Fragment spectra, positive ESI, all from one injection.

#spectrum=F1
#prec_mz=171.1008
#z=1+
93.0695 | 4.1 <C7H9+ (loss of C2H6O3)>
97.0926 | 3.0
99.0247 | 2.6
99.0453 | 17.5 <C5H7O2+ (loss of C4H8O)>
101.0220 | 12.9 <C4H5O3+ (loss of C5H10)>
107.0845 | 22.7 <C8H11+ (loss of CH2O2 + H2O)>
108.0896 | 2.7
109.0971 | 2.9
111.0426 | 14.1 <C6H7O2+ (loss of C3H8O)>
116.0458 | 2.1
125.0958 | 12.8 <C8H13O+ (loss of CH2O2)>
135.0797 | 5.4 <C9H11O+ (loss of 2 H2O)>
153.0891 | 2.8
171.1006 | 100.0 <precursor>
END
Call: Ion formula C9H15O3+; adduct and structure open. Retention time: 4.0 min.

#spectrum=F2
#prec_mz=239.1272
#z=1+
105.0333 | 22.9 <C7H5O+ (loss of C6H14O3)>
163.0752 | 100.0 <C10H11O2+ (loss of C3H8O2)>
164.0781 | 11.5
END
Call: Ion C13H19O4+, likely [M+H]+ of C13H18O4; structure open. Retention time: 4.1 min.
Candidates for C13H18O4 [M+H]+, with the chance of each: 1-(2-hydroxypropoxy)propan-2-yl benzoate, CC(O)COCC(C)OC(=O)c1ccccc1 (30%); 3-(3-hydroxypropoxy)propyl benzoate, O=C(OCCCOCCCO)c1ccccc1 (12%); 2-(2-hydroxypropoxy)propyl benzoate, CC(O)COC(C)COC(=O)c1ccccc1 (6%); 1-(1-hydroxypropan-2-yloxy)propan-2-yl benzoate, CC(CO)OCC(C)OC(=O)c1ccccc1 (6%); 2-(1-hydroxypropan-2-yloxy)propyl benzoate, CC(CO)OC(C)COC(=O)c1ccccc1 (3%); none of these (43%)

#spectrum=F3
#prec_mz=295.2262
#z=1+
93.0681 | 11.0
99.0792 | 14.2 <C6H11O+ (loss of C12H20O2)>
107.0880 | 12.2
109.0660 | 16.1 <C7H9O+ (loss of C11H22O2)>
119.0831 | 14.9
179.1461 | 10.6
189.1151 | 31.0
249.2230 | 12.2 <C17H29O+ (loss of CH2O2)>
259.2053 | 10.2 <C18H27O+ (loss of 2 H2O)>
277.2164 | 100.0 <C18H29O2+ (loss of H2O)>
278.2209 | 27.1
293.1469 | 15.7
293.1755 | 21.9
295.2267 | 92.4 <precursor>
END
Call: Ion formula C18H31O3+; adduct and structure open. Retention time: 4.2 min.

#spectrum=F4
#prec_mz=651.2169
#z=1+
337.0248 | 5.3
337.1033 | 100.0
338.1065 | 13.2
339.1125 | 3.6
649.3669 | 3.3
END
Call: Ion formula C36H36NaO10+; adduct and structure open. Retention time: 5.1 min.

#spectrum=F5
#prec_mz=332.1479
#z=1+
105.0348 | 10.8 <C7H5O+ benzoyl>
149.0591 | 100.0 <C9H9O2+ (piece *CCOC(=O)c1ccccc1)>
150.0622 | 13.6
197.0145 | 3.7
215.0196 | 3.9
315.1195 | 3.8
END
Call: Best structure, with high confidence: Diethylene glycol dibenzoate, O=C(OCCOCCOC(=O)c1ccccc1)c1ccccc1 (C18H18O5, [M+NH4]+). Likely class: Benzene and substituted derivatives. Retention time: 5.5 min.
Candidates for C18H18O5 [M+NH4]+, with the chance of each: Diethylene glycol dibenzoate, O=C(OCCOCCOC(=O)c1ccccc1)c1ccccc1 (95%); none of these (5%)

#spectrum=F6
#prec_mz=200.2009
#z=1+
85.0790 | 16.7
85.1009 | 100.0 <C6H13+ (loss of C6H13NO)>
86.0970 | 15.2 <C5H12N+ (loss of C7H14O)>
99.1107 | 58.3
141.0912 | 14.7
141.1649 | 52.2 <C10H21+ (loss of C2H5NO)>
143.0773 | 7.9
144.1735 | 3.5
END
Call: Ion formula C12H26NO+; adduct and structure open. Retention time: 5.5 min.

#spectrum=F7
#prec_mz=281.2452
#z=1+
95.0860 | 18.1 <C7H11+ (loss of C11H22O2)>
97.1011 | 39.2 <C7H13+ (loss of C11H20O2)>
111.1158 | 27.2 <C8H15+ (loss of C10H18O2)>
125.1338 | 31.1 <C9H17+ (loss of C9H16O2)>
165.1271 | 19.7 <C11H17O+ (loss of C7H16O)>
165.1613 | 14.5
169.1203 | 16.2
183.1346 | 21.7
199.1721 | 14.8
207.1728 | 24.8 <C14H23O+ (loss of C4H10O)>
245.2258 | 52.0 <C18H29+ (loss of 2 H2O)>
263.2347 | 100.0 <C18H31O+ (loss of H2O)>
264.2419 | 18.4
281.2480 | 35.3 <precursor>
END
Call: Ion formula C18H33O2+; adduct and structure open. Likely class: Fatty Acyls. Retention time: 6.0 min.

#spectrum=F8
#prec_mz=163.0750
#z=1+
105.0341 | 47.0 <C7H5O+ (loss of C3H6O)>
106.0369 | 1.7
163.0747 | 100.0 <precursor>
END
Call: Ion formula C10H11O2+; adduct and structure open. Retention time: 6.1 min.
Candidates, with the chance of each: Allyl benzoate, C=CCOC(=O)c1ccccc1 as [M+H]+ (38%); Benzoylacetone, CC(=O)CC(=O)c1ccccc1 as [M+H]+ (11%); 3-hydroxypropyl benzoate, O=C(OCCCO)c1ccccc1 as [M+H-H2O]+ (6%); none of these (45%)

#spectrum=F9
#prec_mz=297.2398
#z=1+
95.0851 | 8.1 <C7H11+>
107.0844 | 3.3
109.1037 | 10.8
123.1189 | 5.9
127.1152 | 5.5
151.1106 | 3.7
169.1224 | 26.7 <C10H17O2+ (loss of C8H16O)>
170.1252 | 4.5
209.1483 | 3.8
251.2354 | 6.0 <C17H31O+ (loss of CH2O2)>
261.2171 | 5.2
279.2312 | 100.0 <C18H31O2+ (loss of H2O)>
280.2364 | 12.5
297.2385 | 28.6
END
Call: Ion formula C18H33O3+; adduct and structure open. Retention time: 6.3 min.

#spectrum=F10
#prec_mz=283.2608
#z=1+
83.0854 | 18.6 <C6H11+>
97.1048 | 16.8
139.1074 | 15.7
143.1075 | 13.5 <C8H15O2+ (loss of C10H20)>
157.1210 | 13.4 <C9H17O2+ (loss of C9H18)>
167.1432 | 16.4 <C11H19O+ (loss of C7H16O)>
177.1663 | 16.6
185.1520 | 16.0 <C11H21O2+ (loss of C7H14)>
199.2045 | 13.5 <C13H27O+ (loss of C5H8O)>
247.2217 | 17.2
247.2432 | 42.8 <C18H31+ (loss of 2 H2O)>
265.2527 | 100.0 <C18H33O+ (loss of H2O)>
266.2527 | 16.0
283.2615 | 24.0 <precursor>
END
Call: Ion formula C18H35O2+; adduct and structure open. Likely class: Fatty Acyls. Retention time: 6.4 min.

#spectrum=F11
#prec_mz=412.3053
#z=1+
84.0442 | 11.0 <C4H6NO+>
102.0543 | 26.9 <C4H8NO2+>
125.1372 | 7.1
130.0161 | 7.3
130.0486 | 79.2 <C5H8NO3+>
148.0599 | 100.0 <C5H10NO4+>
149.0583 | 8.9 <C9H9O2+>
177.1112 | 6.5
237.1626 | 6.8
247.2411 | 10.0 <C18H31+ (loss of C5H11NO5)>
265.2636 | 19.9
381.0828 | 6.5
393.2899 | 10.6
412.3024 | 89.1 <precursor>
END
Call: Ion C23H42NO5+, likely [M+H]+ of C23H41NO5; structure open. Likely class: Carboxylic acids and derivatives. Retention time: 6.6 min.

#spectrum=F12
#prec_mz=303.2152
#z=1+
89.0244 | 29.6 <C3H5O3+>
145.0861 | 100.0 <C7H13O3+ (loss of C9H18O2)>
146.0870 | 6.2
201.1485 | 17.6 <C11H21O3+ (loss of C5H10O2)>
END
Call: Ion C16H31O5+, likely [M+H]+ of C16H30O5; structure open. Likely class: Fatty Acyls. Retention time: 6.7 min.
Candidates for C16H30O5 [M+H]+, with the chance of each: dibutyl 2-butoxybutanedioate, CCCCOC(=O)CC(OCCCC)C(=O)OCCCC (50%); bis(2-methylpropyl) 2-(2-methylpropoxy)butanedioate, CC(C)COC(=O)CC(OCC(C)C)C(=O)OCC(C)C (15%); none of these (35%)

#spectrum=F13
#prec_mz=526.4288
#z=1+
113.1325 | 3.4 <C8H17+>
133.0881 | 13.0
177.1117 | 15.5
227.1249 | 4.1
265.1561 | 3.6
271.2571 | 8.1
283.1787 | 5.3
327.1964 | 21.6
328.2049 | 9.7
331.2259 | 4.1
465.3718 | 4.6
509.4036 | 68.2 <C27H57O8+ (loss of NH3)>
510.4085 | 19.7
526.4299 | 100.0 <precursor>
END
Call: Ion C27H60NO8+, likely [M+NH4]+ of C27H56O8; structure open. Likely class: Organooxygen compounds. Retention time: 6.7 min.
Candidates for C27H56O8 [M+NH4]+, with the chance of each: CC(C)CCCCCCCCCCOCCOCCOCCOCCOCCOCCOCCO (15%); CCCCCCCCCCCCCOCCOCCOCCOCCOCCOCCOCCO (13%); none of these (72%)

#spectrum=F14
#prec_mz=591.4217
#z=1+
393.3432 | 4.9
411.2672 | 4.7
411.3598 | 100.0 <C29H47O+ (loss of C6H12O6)>
412.3618 | 24.7
413.3687 | 7.2
429.3665 | 9.8
430.3687 | 4.0
589.3614 | 3.5
589.4284 | 7.0
591.4240 | 10.9 <precursor>
END
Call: Ion C35H59O7+, likely [M+H]+ of C35H58O7; structure open. Retention time: 7.2 min.
Candidates for C35H58O7 [M+H]+, with the chance of each: CCC(CCC(C)C1CCC2C3C(=O)C=C4CC(OC5OC(CO)C(O)C(O)C5O)CCC4(C)C3CCC12C)C(C)C (47%); none of these (53%)

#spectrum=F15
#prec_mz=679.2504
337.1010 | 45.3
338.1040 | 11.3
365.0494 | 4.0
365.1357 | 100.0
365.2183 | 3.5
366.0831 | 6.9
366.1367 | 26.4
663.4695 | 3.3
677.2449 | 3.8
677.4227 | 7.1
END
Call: No annotation. Retention time: 7.3 min.

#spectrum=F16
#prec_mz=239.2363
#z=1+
81.0709 | 19.5 <C6H9+ (loss of C10H22O)>
83.0839 | 17.9 <C6H11+ (loss of C10H20O)>
85.0833 | 10.0
85.1038 | 18.6
95.0860 | 100.0 <C7H11+ (loss of C9H20O)>
97.1016 | 11.8 <C7H13+ (loss of C9H18O)>
99.1185 | 22.3 <C7H15+ (loss of C9H16O)>
109.1001 | 25.1 <C8H13+ (loss of C8H18O)>
123.1192 | 37.1
125.1335 | 10.0 <C9H17+ (loss of C7H14O)>
137.1340 | 14.6 <C10H17+ (loss of C6H14O)>
163.0756 | 24.6
221.2182 | 9.6
239.2375 | 32.3 <precursor>
END
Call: Ion formula C16H31O+; adduct and structure open. Likely class: Fatty Acyls. Retention time: 7.6 min.

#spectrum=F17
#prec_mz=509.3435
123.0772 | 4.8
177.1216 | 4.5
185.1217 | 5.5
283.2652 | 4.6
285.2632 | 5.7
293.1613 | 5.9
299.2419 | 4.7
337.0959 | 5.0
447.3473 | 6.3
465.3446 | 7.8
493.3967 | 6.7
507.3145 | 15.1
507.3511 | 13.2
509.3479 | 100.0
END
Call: Not annotated. Retention time: 7.6 min.

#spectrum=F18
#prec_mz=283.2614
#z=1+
95.0846 | 30.0 <C7H11+ (loss of C11H24O2)>
97.0645 | 19.3 <C6H9O+ (loss of C12H26O)>
111.1187 | 23.4 <C8H15+ (loss of C10H20O2)>
115.0766 | 31.1 <C6H11O2+ (loss of C12H24)>
129.0945 | 26.6
151.1489 | 19.9 <C11H19+ (loss of C7H16O2)>
185.1531 | 61.8 <C11H21O2+ (loss of C7H14)>
195.1754 | 24.7 <C13H23O+ (loss of C5H12O)>
199.1701 | 25.8 <C12H23O2+ (loss of C6H12)>
247.2214 | 20.4
247.2443 | 48.2 <C18H31+ (loss of 2 H2O)>
248.2518 | 21.5
265.2546 | 100.0 <C18H33O+ (loss of H2O)>
283.2628 | 30.4 <precursor>
END
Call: Ion formula C18H35O2+; adduct and structure open. Retention time: 7.8 min.

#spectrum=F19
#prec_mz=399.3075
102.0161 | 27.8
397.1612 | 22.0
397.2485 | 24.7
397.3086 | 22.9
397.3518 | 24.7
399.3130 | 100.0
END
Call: Unknown. Retention time: 9.5 min.

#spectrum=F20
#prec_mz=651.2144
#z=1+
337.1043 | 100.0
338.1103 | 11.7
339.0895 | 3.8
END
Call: Ion formula C36H36NaO10+; adduct and structure open. Retention time: 9.6 min.

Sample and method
Organism: Homo sapiens
Acquired on: maXis
Material: skin swab
Method: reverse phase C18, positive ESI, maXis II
Extract: 80% methanol
Clinical group: deceased
Treatment: decomposition of donor body outdoors
Dataset: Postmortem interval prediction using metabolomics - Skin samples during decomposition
